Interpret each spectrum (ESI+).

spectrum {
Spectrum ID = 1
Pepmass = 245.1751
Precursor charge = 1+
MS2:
[203.1280] 100.0 = C10H19O4+ (C3H6 lost)
[185.1175] 30.6 = C10H17O3+ (C3H8O lost)
[149.0965] 6.3 = C10H13O+ (C3H12O3 lost)
[139.1119] 64.0 = C9H15O+ (C4H10O3 lost)
[121.1013] 40.0 = C9H13+ (C4H12O4 lost)
[97.1013] 8.8 = C7H13+ (C6H12O4 lost)
[95.0857] 6.7 = C7H11+ (C6H14O4 lost)
[93.0701] 8.0 = C7H9+ (C6H16O4 lost)
[81.0701] 15.7 = C6H9+ (C7H16O4 lost)
[69.0703] 10.9 = C5H9+ (C8H16O4 lost)
}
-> Ion C13H25O4+, likely [M+H]+ of C13H24O4; structure open. RT 6.0 min.

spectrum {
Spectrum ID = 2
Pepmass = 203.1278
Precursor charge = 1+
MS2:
[203.1279] 37.4 = C10H19O4+ precursor
[139.1119] 100.0 = C9H15O+ (CH2O2 + H2O lost)
[121.1013] 81.5 = C9H13+ (CH6O4 lost)
[111.1170] 13.0 = C8H15+ (C2H4O4 lost)
[97.1013] 25.7 = C7H13+ (C3H6O4 lost)
[97.0649] 18.6 = C6H9O+ (C4H10O3 lost)
[95.0857] 17.0 = C7H11+ (C3H8O4 lost)
[93.0701] 25.3 = C7H9+ (C3H10O4 lost)
[81.0701] 38.3 = C6H9+ (C4H10O4 lost)
[69.0703] 35.9 = C5H9+ (C5H10O4 lost)
}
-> C10H18O4, seen as [M+H]+. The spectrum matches Sebacic acid, O=C(O)CCCCCCCCC(=O)O (MSI level 2). Lipid shorthand: FA 10:1;O2. May be an in-source fragment of scan 1. RT 6.0 min.

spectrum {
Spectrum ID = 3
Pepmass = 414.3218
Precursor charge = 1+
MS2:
[148.0606] 100.0 = C5H10NO4+
[130.0501] 93.8 = C5H8NO3+
[102.0551] 28.0 = C4H8NO2+
[95.0856] 5.5 = C7H11+
[84.0446] 35.4 = C4H6NO+
[71.0859] 4.5
[57.0704] 5.5
}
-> Putatively Glu-C18:0 (C23H43NO5, [M+H]+): C(CCCCCCCC)CCCCCCCCC(=O)NC(CCC(=O)O)C(=O)O The spectrum does not place double bonds or branches. RT 6.3 min.

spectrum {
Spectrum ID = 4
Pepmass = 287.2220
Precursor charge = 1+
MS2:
[245.1752] 5.0 = C13H25O4+ (C3H6 lost)
[203.1280] 100.0 = C10H19O4+ (C6H12 lost)
[185.1175] 33.6 = C10H17O3+ (C6H14O lost)
[139.1119] 42.5 = C9H15O+ (C7H16O3 lost)
[121.1013] 21.6 = C9H13+ (C7H18O4 lost)
[81.0702] 7.1 = C6H9+
[69.0703] 4.8 = C5H9+
}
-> Ion C16H31O4+, likely [M+H]+ of C16H30O4; structure open. Class: Fatty Acyls. RT 6.0 min.
Structure candidates for C16H30O4 [M+H]+, most likely first: 0.30 Diisopropyl sebacate, CC(C)OC(=O)CCCCCCCCC(=O)OC(C)C; 0.70 other

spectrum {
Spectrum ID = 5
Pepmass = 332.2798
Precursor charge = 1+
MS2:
[318.9005] 4.7
[286.2754] 6.1 = C17H36NO2+ (CH2O2 lost)
[240.2688] 55.5 = C16H34N+ (C2H4O4 lost)
[149.0599] 17.4
[130.0168] 4.5
[91.0543] 100.0 = C7H7+
[58.0657] 38.6
}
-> Ion formula C18H38NO4+; adduct and structure open. Class: Fatty Acyls. RT 6.0 min.

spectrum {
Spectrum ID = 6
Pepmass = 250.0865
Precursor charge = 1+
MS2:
[250.0867] 23.2 = C16H12NO2+ precursor
[232.0761] 100.0 = C16H10NO+ (H2O lost)
[204.0810] 20.6 = C15H10N+ (CH2O2 lost)
[105.0336] 28.5 = C7H5O+ (C9H7NO lost)
}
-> Ion formula C16H12NO2+; adduct and structure open. RT 6.5 min.

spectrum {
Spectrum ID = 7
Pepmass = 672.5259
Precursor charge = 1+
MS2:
[173.1539] 21.3 = C10H21O2+
[117.0912] 7.9 = C6H13O2+
[115.1119] 15.9 = C7H15O+
[59.0497] 100.0 = C3H7O+
[57.0705] 10.4 = C4H9+
}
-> Ion C34H74NO11+, likely [M+NH4]+ of C34H70O11; structure open. RT 6.0 min.
Structure candidates for C34H70O11 [M+NH4]+, most likely first: 0.20 CCCCOC(C)COC(C)COC(C)COC(C)COC(C)COC(C)COC(C)COC(C)COC(C)COC(C)CO; 0.18 CCCCOCC(C)OCC(C)OCC(C)OCC(C)OCC(C)OCC(C)OCC(C)OCC(C)OCC(C)OCC(C)O (in silico); 0.62 other

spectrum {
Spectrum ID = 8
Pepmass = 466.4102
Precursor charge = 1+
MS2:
[239.1490] 39.5 = C10H23O6+
[151.0965] 6.9 = C6H15O4+
[147.1789] 4.9
[142.0356] 5.0
[133.0861] 58.7
[89.0599] 100.0
[85.1015] 15.1 = C6H13+
[71.0860] 19.0 = C5H11+
[69.9591] 4.9
[57.0704] 22.9 = C4H9+
}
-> Ion C25H56NO6+, likely [M+NH4]+ of C25H52O6; structure open. Class: Organooxygen compounds. RT 6.8 min.
Structure candidates for C25H52O6 [M+NH4]+, most likely first: 0.56 CCCCCCCCCCCCCCCOCCOCCOCCOCCOCCO; 0.44 other

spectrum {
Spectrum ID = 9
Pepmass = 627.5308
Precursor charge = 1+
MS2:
[314.2694] 19.6 = C18H36NO3+
[272.2224] 14.0 = C15H30NO3+
[254.2118] 18.3 = C15H28NO2+
[132.1021] 68.4 = C6H14NO2+
[90.0551] 100.0 = C3H8NO2+
}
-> Ion formula C36H71N2O6+; adduct and structure open. Class: Carboxylic acids and derivatives. RT 6.2 min.
Structure candidates for C18H35NO3 [2M+H]+, most likely first: 0.30 propan-2-yl 2-[dodecanoyl(methyl)amino]acetate, CCCCCCCCCCCC(=O)N(C)CC(=O)OC(C)C; 0.08 propan-2-yl (2S)-2-(dodecanoylamino)propanoate, CCCCCCCCCCCC(=O)NC(C)C(=O)OC(C)C; 0.04 propyl 2-[dodecanoyl(methyl)amino]acetate, CCCCCCCCCCCC(=O)N(C)CC(=O)OCCC; 0.58 other

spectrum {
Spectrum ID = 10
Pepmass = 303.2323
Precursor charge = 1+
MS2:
[303.2322] 100.0 = C20H31O2+ precursor
[292.0541] 7.5
[290.7825] 6.9
[145.1011] 10.7 = C11H13+ (C9H18O2 lost)
[95.0856] 51.6 = C7H11+
[91.8889] 8.9
[71.9958] 5.6
}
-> Ion formula C20H31O2+; adduct and structure open. RT 6.4 min.
Structure candidates for C20H30O2 [M+H]+, most likely first: 0.12 17beta-Hydroxy-17-methyl-5alpha-androst-9(11)-en-3-one, CC12CCC(=O)CC1CCC1C2=CCC2(C)C1CCC2(C)O; 0.03 Conidiogenone G, CC1C=CC(=O)C2(C)CC(O)C3C4C(C)(C)CCC4(C)CC132; 0.85 other

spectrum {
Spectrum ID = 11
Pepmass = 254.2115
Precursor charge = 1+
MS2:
[254.2117] 100.0 = C15H28NO2+ precursor
[183.1748] 22.2 = C12H23O+ (C3H5NO lost)
[109.1013] 23.2 = C8H13+ (C7H15NO2 lost)
[95.0857] 29.8 = C7H11+ (C8H17NO2 lost)
[85.1013] 23.0 = C6H13+ (C9H15NO2 lost)
[83.0857] 9.7 = C6H11+ (C9H17NO2 lost)
[81.0701] 8.3 = C6H9+ (C9H19NO2 lost)
[71.0860] 26.5 = C5H11+ (C10H17NO2 lost)
[67.0546] 8.5 = C5H7+ (C10H21NO2 lost)
[57.0705] 44.6 = C4H9+ (C11H19NO2 lost)
}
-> Ion formula C15H28NO2+; adduct and structure open. Possibly an in-source product of scan 9. RT 6.2 min.

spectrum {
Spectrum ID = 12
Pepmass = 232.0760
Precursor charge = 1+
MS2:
[232.0761] 100.0 = C16H10NO+ precursor
[225.7870] 1.2
[222.0900] 1.2
[205.0728] 1.2
[204.0812] 12.8 = C15H10N+ (CO lost)
[203.0727] 1.9 = C15H9N+•
[177.0702] 2.4 = C14H9+ (C2HNO lost)
[105.0336] 14.7 = C7H5O+ (C9H5N lost)
[91.8891] 1.5
[84.9787] 1.0
}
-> Ion formula C16H10NO+; adduct and structure open. RT 6.5 min.

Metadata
Organism: Homo sapiens
Mass spectrometer: Q Exactive
This injection: material: skin swab
Data set: Pharm vs Control Skin study
Accession: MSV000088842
